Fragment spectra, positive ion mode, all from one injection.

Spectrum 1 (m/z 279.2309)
67.0546   687 [C5H7+]
81.0700   999 [C6H9+]
95.0855   859 [C7H11+]
107.0855   257 [C8H11+]
109.1012   426 [C8H13+]
121.1010   194 [C9H13+]
123.1166   240 [C9H15+]
204.0440   241
225.1326   319
279.2311   348 [precursor]
Call: Ion formula C18H31O2+; adduct and structure open. Likely class: Fatty Acyls. (p = 1.00). Eluted at 4.5 min.

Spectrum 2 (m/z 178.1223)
58.0656   200 [C3H8N+]
59.0734   20
81.0699   16
91.0542   112 [C7H7+ (C4H9NO lost)]
95.0854   16
119.0491   476 [C8H7O+ (C3H9N lost)]
120.0524   42
161.1326   18
178.1225   999 [precursor]
Call: Ion formula C11H16NO+; adduct and structure open. (p = 1.00). Eluted at 4.7 min.
Possible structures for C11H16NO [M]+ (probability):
  (3-formylphenyl)methyl-trimethylazanium, C[N+](C)(C)Cc1cccc(C=O)c1 0.34
  (2-formylphenyl)methyl-trimethylazanium, C[N+](C)(C)Cc1ccccc1C=O 0.27
  trimethyl(phenacyl)azanium, C[N+](C)(C)CC(=O)c1ccccc1 0.16
  (4-formylphenyl)methyl-trimethylazanium, C[N+](C)(C)Cc1ccc(C=O)cc1 0.04
  other 0.19

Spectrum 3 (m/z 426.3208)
145.1010   68 [C11H13+]
147.1167   69 [C11H15+]
159.1168   89 [C12H15+]
213.1636   96 [C16H21+]
245.1534   71
337.2520   81 [C24H33O+ (H11NO4 lost)]
355.2632   999 [C24H35O2+ (H9NO3 lost)]
356.2665   314
373.2736   573 [C24H37O3+ (2 H2O + NH3 lost)]
374.2769   164
Call: Level 2: cholic acid | C24H40O5 | [M+NH4]+ | CC(CCC(=O)O)C1CCC2C3C(O)CC4CC(O)CCC4(C)C3CC(O)C12C. (Lipids and lipid-like molecules / Steroids and steroid derivatives). Eluted at 4.3 min.

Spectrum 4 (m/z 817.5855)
199.1476   36
213.1635   68 [C16H21+]
245.1538   50 [C16H21O2+]
247.1682   36
319.2413   39
337.2519   68 [C24H33O+]
355.2632   999 [C24H35O2+]
356.2666   218
373.2737   484 [C24H37O3+]
374.2776   125
Call: Ion formula C48H81O10+; adduct and structure open. Likely class: Steroids and steroid derivatives. (p = 1.00). Eluted at 4.3 min.
Possible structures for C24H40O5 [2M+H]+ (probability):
  cholic acid, CC(CCC(=O)O)C1CCC2C3C(O)CC4CC(O)CCC4(C)C3CC(O)C12C 0.30
  other 0.70

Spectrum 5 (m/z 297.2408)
67.0546   509 [C5H7+]
69.0702   240 [C5H9+]
81.0700   969 [C6H9+]
83.0856   215 [C6H11+]
95.0855   999 [C7H11+]
109.1012   586 [C8H13+]
121.1012   275 [C9H13+]
123.1168   304 [C9H15+]
135.1168   256 [C10H15+]
279.2312   530 [C18H31O2+ (H2O lost)]
Call: Ion formula C18H33O3+; adduct and structure open. (p = 1.00). Eluted at 4.6 min.

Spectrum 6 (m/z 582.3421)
146.0600   898 [C9H8NO+]
147.0634   77
174.0550   543 [C10H8NO2+]
175.0584   54
192.0654   999 [C10H10NO3+]
193.0688   98
355.2632   253 [C24H35O2+]
356.2666   70
Call: Likely formula C34H47NO7 ([M+H]+, ion C34H48NO7+). Likely class: Steroids and steroid derivatives. (p = 0.96). Eluted at 5.0 min.
Possible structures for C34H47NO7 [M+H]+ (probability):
  CC(CCC(=O)O)C1CCC2C3C(O)CC4CC(OC(=O)CC5C(=O)Nc6ccccc65)CCC4(C)C3CC(O)C12C (in silico) 0.17
  other 0.83

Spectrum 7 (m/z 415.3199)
95.0855   253 [C7H11+]
107.0856   201 [C8H11+]
109.1012   211 [C8H13+]
119.0855   999 [C9H11+]
121.1011   199 [C9H13+]
135.1166   312 [C10H15+]
147.1167   223 [C11H15+]
161.1322   225 [C12H17+]
357.2789   654 [C24H37O2+ (C3H6O lost)]
397.3095   308 [C27H41O2+ (H2O lost)]
Call: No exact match. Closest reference: Methyl Deoxycholate, COC(=O)CCC(C)C1CCC2C3CCC4CC(O)CCC4(C)C3CC(O)C12C ([M+H-H2O]+ 389.3050), shifted by +26.0157 (+C2H2). Ion formula C27H43O3+. The formula is firmer than the structure. Eluted at 4.7 min.

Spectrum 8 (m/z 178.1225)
57.0339   19 [C3H5O+]
58.0656   186 [C3H8N+]
59.0734   19
91.0542   102 [C7H7+ (C4H9NO lost)]
119.0491   443 [C8H7O+ (C3H9N lost)]
120.0524   41
178.1226   999 [precursor]
Call: Ion formula C11H16NO+; adduct and structure open. Likely class: Benzene and substituted derivatives. (p = 1.00). Eluted at 4.5 min.
Possible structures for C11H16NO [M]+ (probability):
  (3-formylphenyl)methyl-trimethylazanium, C[N+](C)(C)Cc1cccc(C=O)c1 0.34
  (2-formylphenyl)methyl-trimethylazanium, C[N+](C)(C)Cc1ccccc1C=O 0.27
  trimethyl(phenacyl)azanium, C[N+](C)(C)CC(=O)c1ccccc1 0.16
  (4-formylphenyl)methyl-trimethylazanium, C[N+](C)(C)Cc1ccc(C=O)cc1 0.04
  other 0.19

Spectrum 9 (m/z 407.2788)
213.1638   224 [C16H21+]
243.1378   414
307.2412   345 [C23H31+]
325.2524   139 [C23H33O+ (CH6O4 lost)]
335.2366   270 [C24H31O+ (H8O4 lost)]
353.2476   999 [C24H33O2+ (3 H2O lost)]
354.2509   289
371.2581   406 [C24H35O3+ (2 H2O lost)]
372.2618   123
389.2686   173 [C24H37O4+ (H2O lost)]
Call: [M+H]+, C24H38O5, CC(CCC(=O)O)C1CCC2C3C(O)CC4CC(O)CCC4(C)C3CC(=O)C12C, 3-alpha-7-beta-12-keto [level 2]. (Steroids and steroid derivatives). Eluted at 4.0 min.

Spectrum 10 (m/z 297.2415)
67.0545   640 [C5H7+]
81.0700   891 [C6H9+]
85.1012   459 [C6H13+]
95.0855   944 [C7H11+]
109.1012   461 [C8H13+]
113.0959   597 [C7H13O+]
121.1009   344 [C9H13+]
133.1012   324 [C10H13+]
232.9278   576
279.2315   999 [C18H31O2+ (H2O lost)]
Call: Lipid FA 18:1;O2 (C18H34O4, [M+H-H2O]+), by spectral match. Class: fatty acid. Eluted at 4.0 min.

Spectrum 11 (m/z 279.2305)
67.0546   695 [C5H7+]
81.0700   975 [C6H9+]
93.0700   141 [C7H9+]
95.0855   999 [C7H11+]
109.1011   496 [C8H13+]
121.1011   209 [C9H13+]
123.1168   197 [C9H15+]
161.1325   141 [C12H17+]
204.0435   135
279.2311   234 [precursor]
Call: Ion formula C18H31O2+; adduct and structure open. Likely class: Fatty Acyls. (p = 1.00). Eluted at 4.2 min.

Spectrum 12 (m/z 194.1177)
58.0656   162 [C3H8N+]
89.0597   45
95.0857   31 [C7H11+ (C4H5NO2 lost)]
135.0440   482 [C8H7O2+ (C3H9N lost)]
135.1165   37 [C10H15+ (CHNO2 lost)]
136.0474   38
138.0658   36
145.0281   56
177.0547   107
194.1174   999 [precursor]
Call: Ion formula C11H16NO2+; adduct and structure open. (p = 1.00). Eluted at 4.6 min.
Possible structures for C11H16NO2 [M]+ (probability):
  (4-carboxyphenyl)methyl-trimethylazanium, C[N+](C)(C)Cc1ccc(C(=O)O)cc1 0.15
  other 0.85

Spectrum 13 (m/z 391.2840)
107.0855   229 [C8H11+]
121.1010   238 [C9H13+]
147.1167   200 [C11H15+]
149.0233   399
215.1794   690 [C16H23+]
309.2567   292 [C23H33+ (CH6O4 lost)]
327.2676   999 [C23H35O+ (CH2O2 + H2O lost)]
328.2711   253
355.2630   503 [C24H35O2+ (2 H2O lost)]
373.2736   432 [C24H37O3+ (H2O lost)]
Call: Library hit: 12-Ketolithocholic acid; C24H38O4; [M+H]+; CC(CCC(=O)O)C1CCC2C3CCC4CC(O)CCC4(C)C3CC(=O)C12C. Eluted at 4.4 min.

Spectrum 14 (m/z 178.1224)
58.0656   182 [C3H8N+]
59.0734   17
91.0542   102 [C7H7+ (C4H9NO lost)]
119.0492   469 [C8H7O+ (C3H9N lost)]
120.0525   40
178.1226   999 [precursor]
Call: Ion formula C11H16NO+; adduct and structure open. Likely class: Benzene and substituted derivatives. (p = 1.00). Eluted at 4.3 min.
Possible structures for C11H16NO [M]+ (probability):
  (3-formylphenyl)methyl-trimethylazanium, C[N+](C)(C)Cc1cccc(C=O)c1 0.34
  (2-formylphenyl)methyl-trimethylazanium, C[N+](C)(C)Cc1ccccc1C=O 0.27
  trimethyl(phenacyl)azanium, C[N+](C)(C)CC(=O)c1ccccc1 0.16
  (4-formylphenyl)methyl-trimethylazanium, C[N+](C)(C)Cc1ccc(C=O)cc1 0.04
  other 0.19

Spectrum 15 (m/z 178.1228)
58.0656   196 [C3H8N+]
59.0734   16
91.0542   101 [C7H7+ (C4H9NO lost)]
119.0491   467 [C8H7O+ (C3H9N lost)]
120.0524   43
155.9747   39
178.1226   999 [precursor]
Call: Ion formula C11H16NO+; adduct and structure open. (p = 1.00). Eluted at 5.0 min.
Possible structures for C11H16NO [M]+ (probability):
  (3-formylphenyl)methyl-trimethylazanium, C[N+](C)(C)Cc1cccc(C=O)c1 0.34
  (2-formylphenyl)methyl-trimethylazanium, C[N+](C)(C)Cc1ccccc1C=O 0.27
  trimethyl(phenacyl)azanium, C[N+](C)(C)CC(=O)c1ccccc1 0.16
  (4-formylphenyl)methyl-trimethylazanium, C[N+](C)(C)Cc1ccc(C=O)cc1 0.04
  other 0.19

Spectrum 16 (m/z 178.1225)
58.0656   200 [C3H8N+]
59.0734   17
91.0542   105 [C7H7+ (C4H9NO lost)]
119.0491   442 [C8H7O+ (C3H9N lost)]
120.0524   41
155.9747   18
178.1225   999 [precursor]
Call: Ion formula C11H16NO+; adduct and structure open. Likely class: Benzene and substituted derivatives. (p = 1.00). Eluted at 4.8 min.
Possible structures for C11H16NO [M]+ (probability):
  (3-formylphenyl)methyl-trimethylazanium, C[N+](C)(C)Cc1cccc(C=O)c1 0.34
  (2-formylphenyl)methyl-trimethylazanium, C[N+](C)(C)Cc1ccccc1C=O 0.27
  trimethyl(phenacyl)azanium, C[N+](C)(C)CC(=O)c1ccccc1 0.16
  (4-formylphenyl)methyl-trimethylazanium, C[N+](C)(C)Cc1ccc(C=O)cc1 0.04
  other 0.19

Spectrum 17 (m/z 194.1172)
58.0656   149 [C3H8N+]
95.0492   113 [C6H7O+ (C5H9NO lost)]
112.9668   78
125.9642   67
135.0440   477 [C8H7O2+ (C3H9N lost)]
139.1118   72 [C9H15O+ (C2HNO lost)]
145.0285   60
167.0702   155
177.0547   101
194.1173   999 [precursor]
Call: Ion formula C11H16NO2+; adduct and structure open. (p = 0.97). Eluted at 5.1 min.

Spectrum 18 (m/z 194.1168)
58.0656   139 [C3H8N+]
81.0700   26 [C6H9+]
89.0597   43
135.0440   472 [C8H7O2+ (C3H9N lost)]
135.1166   39 [C10H15+ (CHNO2 lost)]
136.0472   44
138.0664   40
145.0283   68
177.0548   97
194.1174   999 [precursor]
Call: Ion formula C11H16NO2+; adduct and structure open. (p = 1.00). Eluted at 4.4 min.
Possible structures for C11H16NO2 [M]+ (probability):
  (4-carboxyphenyl)methyl-trimethylazanium, C[N+](C)(C)Cc1ccc(C(=O)O)cc1 0.15
  other 0.85

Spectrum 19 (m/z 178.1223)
58.0656   179 [C3H8N+]
59.0734   17
91.0542   109 [C7H7+ (C4H9NO lost)]
119.0492   462 [C8H7O+ (C3H9N lost)]
120.0524   38
178.1226   999 [precursor]
Call: Ion formula C11H16NO+; adduct and structure open. Likely class: Benzene and substituted derivatives. (p = 1.00). Eluted at 4.1 min.
Possible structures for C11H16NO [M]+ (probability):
  (3-formylphenyl)methyl-trimethylazanium, C[N+](C)(C)Cc1cccc(C=O)c1 0.34
  (2-formylphenyl)methyl-trimethylazanium, C[N+](C)(C)Cc1ccccc1C=O 0.27
  trimethyl(phenacyl)azanium, C[N+](C)(C)CC(=O)c1ccccc1 0.16
  (4-formylphenyl)methyl-trimethylazanium, C[N+](C)(C)Cc1ccc(C=O)cc1 0.04
  other 0.19

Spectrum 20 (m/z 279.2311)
67.0546   620 [C5H7+]
69.0703   192 [C5H9+]
81.0701   999 [C6H9+]
93.0700   202 [C7H9+]
95.0855   890 [C7H11+]
109.1012   440 [C8H13+]
121.1012   246 [C9H13+]
123.1168   231 [C9H15+]
135.1167   212 [C10H15+]
279.2313   598 [precursor]
Call: Ion formula C18H31O2+; adduct and structure open. Likely class: Fatty Acyls. (p = 1.00). Eluted at 4.9 min.

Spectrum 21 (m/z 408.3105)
213.1638   83 [C16H21+]
243.2105   70 [C18H27+]
319.2418   92 [C24H31+ (H11NO4 lost)]
337.2523   442 [C24H33O+ (H9NO3 lost)]
338.2556   126
355.2633   999 [C24H35O2+ (2 H2O + NH3 lost)]
356.2666   286
373.2738   348 [C24H37O3+ (H2O + NH3 lost)]
374.2773   102
408.3105   79 [precursor]
Call: Ion formula C24H42NO4+; adduct and structure open. Likely class: Steroids and steroid derivatives. (p = 1.00). Eluted at 5.0 min.

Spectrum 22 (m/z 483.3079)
88.0392   71
155.0102   76
285.2424   79 [C17H33O3+]
299.2575   162 [C18H35O3+]
333.2395   148 [C19H34NaO3+]
411.3257   185
412.3293   95
429.3377   152
465.2990   121 [C28H42NaO4+ (H2O lost)]
483.3069   999 [precursor]
Call: Ion formula C28H44NaO5+; adduct and structure open. This ion alone may not settle the call. (p = 0.91). Eluted at 5.0 min.

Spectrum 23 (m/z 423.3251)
81.0700   61 [C6H9+]
95.0856   66 [C7H11+]
109.1013   76 [C8H13+]
133.1011   140 [C10H13+]
149.0961   999 [C10H13O+]
150.0994   115
159.1167   72 [C12H15+]
189.1273   534 [C13H17O+]
190.1308   85
201.1631   64 [C15H21+]
Call: Ion formula C29H43O2+; adduct and structure open. Likely class: Prenol lipids. (p = 0.99). Eluted at 4.8 min.

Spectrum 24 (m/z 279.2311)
67.0545   700 [C5H7+]
69.0702   176 [C5H9+]
81.0700   999 [C6H9+]
95.0855   993 [C7H11+]
109.1012   526 [C8H13+]
121.1011   266 [C9H13+]
123.1167   252 [C9H15+]
135.1166   191 [C10H15+]
261.2208   223 [C18H29O+ (H2O lost)]
279.2312   533 [precursor]
Call: Ion formula C18H31O2+; adduct and structure open. Likely class: Fatty Acyls. Possibly formed in the source. (p = 1.00). Eluted at 4.7 min.

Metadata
Species: Mus musculus
Instrument: Q Exactive
Material: feces
Method: C18 UHPLC, Q Exactive, positive mode
Strain: C57BL/6N
Data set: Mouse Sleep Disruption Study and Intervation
Keywords: Sleep Disruption
